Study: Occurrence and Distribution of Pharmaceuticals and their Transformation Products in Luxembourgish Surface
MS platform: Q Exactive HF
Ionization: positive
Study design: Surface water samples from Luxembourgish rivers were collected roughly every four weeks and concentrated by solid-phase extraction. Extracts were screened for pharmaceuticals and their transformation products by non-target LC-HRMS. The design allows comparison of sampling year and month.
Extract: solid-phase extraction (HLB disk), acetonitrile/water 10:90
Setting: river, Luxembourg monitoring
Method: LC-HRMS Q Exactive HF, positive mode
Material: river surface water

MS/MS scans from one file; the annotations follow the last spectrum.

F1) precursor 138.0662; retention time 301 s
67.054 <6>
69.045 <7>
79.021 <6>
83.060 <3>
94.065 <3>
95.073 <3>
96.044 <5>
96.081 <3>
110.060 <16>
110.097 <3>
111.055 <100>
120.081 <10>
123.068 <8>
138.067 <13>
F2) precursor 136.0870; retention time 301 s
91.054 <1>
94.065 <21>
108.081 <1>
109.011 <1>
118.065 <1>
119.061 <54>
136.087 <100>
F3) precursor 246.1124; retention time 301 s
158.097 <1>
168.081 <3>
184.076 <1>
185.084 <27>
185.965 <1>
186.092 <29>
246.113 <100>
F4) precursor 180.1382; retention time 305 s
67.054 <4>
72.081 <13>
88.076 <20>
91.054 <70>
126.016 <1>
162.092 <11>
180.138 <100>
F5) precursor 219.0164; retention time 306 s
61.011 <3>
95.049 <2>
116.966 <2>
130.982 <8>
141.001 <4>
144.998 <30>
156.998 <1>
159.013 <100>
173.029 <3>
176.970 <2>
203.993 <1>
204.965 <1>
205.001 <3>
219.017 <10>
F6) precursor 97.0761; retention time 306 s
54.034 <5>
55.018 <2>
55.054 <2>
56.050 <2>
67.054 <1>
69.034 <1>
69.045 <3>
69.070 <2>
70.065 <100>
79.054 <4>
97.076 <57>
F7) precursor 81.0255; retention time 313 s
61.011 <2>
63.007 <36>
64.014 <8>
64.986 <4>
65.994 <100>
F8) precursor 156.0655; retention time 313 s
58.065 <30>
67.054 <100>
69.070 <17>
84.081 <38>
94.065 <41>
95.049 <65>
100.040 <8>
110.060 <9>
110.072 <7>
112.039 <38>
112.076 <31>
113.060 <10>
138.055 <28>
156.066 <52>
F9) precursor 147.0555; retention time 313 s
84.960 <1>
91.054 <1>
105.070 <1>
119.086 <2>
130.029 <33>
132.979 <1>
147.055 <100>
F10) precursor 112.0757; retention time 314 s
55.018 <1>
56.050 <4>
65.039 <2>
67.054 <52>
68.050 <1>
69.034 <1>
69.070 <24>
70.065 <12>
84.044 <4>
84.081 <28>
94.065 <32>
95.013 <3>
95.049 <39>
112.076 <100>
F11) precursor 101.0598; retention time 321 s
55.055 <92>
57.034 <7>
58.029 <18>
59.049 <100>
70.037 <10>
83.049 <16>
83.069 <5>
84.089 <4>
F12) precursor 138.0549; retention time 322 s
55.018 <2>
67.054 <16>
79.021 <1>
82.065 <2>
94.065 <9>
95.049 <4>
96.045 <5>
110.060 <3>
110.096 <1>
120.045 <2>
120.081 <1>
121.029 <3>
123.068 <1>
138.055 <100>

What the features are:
F1 (138.0662): The ion is C6H8N3O+.
Annotated peaks: 138.067 C6H8N3O+ precursor; 111.055 C5H7N2O+ (HCN lost); 96.044 C5H6NO+ (CH2N2 lost); 69.045 C3H5N2+ (C3H3NO lost); 67.054 C5H7+ (CHN3O lost)
F2 (136.0870): The ion is C7H10N3+.
Annotated peaks: 136.087 C7H10N3+ precursor; 119.061 C7H7N2+ (NH3 lost); 94.065 C6H8N+ (CH2N2 lost)
F3 (246.1124): The ion is C14H16NO3+.
Annotated peaks: 246.113 C14H16NO3+ precursor; 186.092 C12H12NO+ (C2H4O2 lost); 185.084 C12H11NO+•; 168.081 C12H10N+ (C2H6O3 lost); 158.097 C11H12N+ (C3H4O3 lost)
F4 (180.1382): The ion is C11H18NO+. Likely class: Benzene and substituted derivatives.
Annotated peaks: 180.138 C11H18NO+ precursor; 91.054 C7H7+ (C4H11NO lost); 88.076 C4H10NO+ (C7H8 lost); 72.081 C4H10N+; 67.054 C5H7+
F5 (219.0164): Unassigned.
F6 (97.0761): Ion C5H9N2+, likely [M+H]+ of C5H8N2; structure open.
Possible structures for C5H8N2 [M+H]+ (probability): pyrrolidine-2-carbonitrile, N#CC1CCCN1 (0.30); other (0.70)
Annotated peaks: 97.076 C5H9N2+ precursor; 70.065 C4H8N+ (HCN lost); 54.034 C3H4N+ (C2H5N lost)
F7 (81.0255): No annotation.
F8 (156.0655): The ion is C7H10NO3+.
Annotated peaks: 156.066 C7H10NO3+ precursor; 138.055 C7H8NO2+ (H2O lost); 113.060 C6H9O2+ (HNCO lost); 112.076 C6H10NO+ (CO2 lost); 112.039 C5H6NO2+ (C2H4O lost); 110.060 C6H8NO+ (CH2O2 lost); 100.040 C4H6NO2+ (C3H4O lost); 95.049 C6H7O+ (CH3NO2 lost); 94.065 C6H8N+ (CH2O3 lost); 84.081 C5H10N+ (C2O3 lost); 69.070 C5H9+ (C2HNO3 lost); 67.054 C5H7+ (C2H3NO3 lost); 58.065 C3H8N+ (C4H2O3 lost)
F9 (147.0555): The ion is C8H7N2O+.
F10 (112.0757): The ion is C6H10NO+. Possibly an in-source product of F8.
Annotated peaks: 112.076 C6H10NO+ precursor; 95.049 C6H7O+ (NH3 lost); 94.065 C6H8N+ (H2O lost); 84.081 C5H10N+ (CO lost); 84.044 C4H6NO+ (C2H4 lost); 70.065 C4H8N+ (C2H2O lost); 69.070 C5H9+ (HNCO lost); 67.054 C5H7+ (CH3NO lost); 56.050 C3H6N+ (C3H4O lost)
F11 (101.0598): Ion C5H9O2+, likely [M+H]+ of C5H8O2; structure open.
Possible structures for C5H8O2 [M+H]+ (probability): 5-valerolactone, O=C1CCCCO1 (0.13); Gamma-Valerolactone, CC1CCC(=O)O1 (0.07); Glutaraldehyde, O=CCCCC=O (0.05); Acetylacetone, CC(=O)CC(C)=O (0.04); other (0.71)
Annotated peaks: 83.049 C5H7O+ (H2O lost); 59.049 C3H7O+ (C2H2O lost); 57.034 C3H5O+ (C2H4O lost); 55.055 C4H7+ (CH2O2 lost)
F12 (138.0549): The ion is C7H8NO2+.
Annotated peaks: 138.055 C7H8NO2+ precursor; 121.029 C7H5O2+ (NH3 lost); 120.045 C7H6NO+ (H2O lost); 110.060 C6H8NO+ (CO lost); 96.045 C5H6NO+ (C2H2O lost); 95.049 C6H7O+ (HNCO lost); 94.065 C6H8N+ (CO2 lost); 82.065 C5H8N+ (C2O2 lost); 67.054 C5H7+ (C2HNO2 lost); 55.018 C3H3O+ (C4H5NO lost)
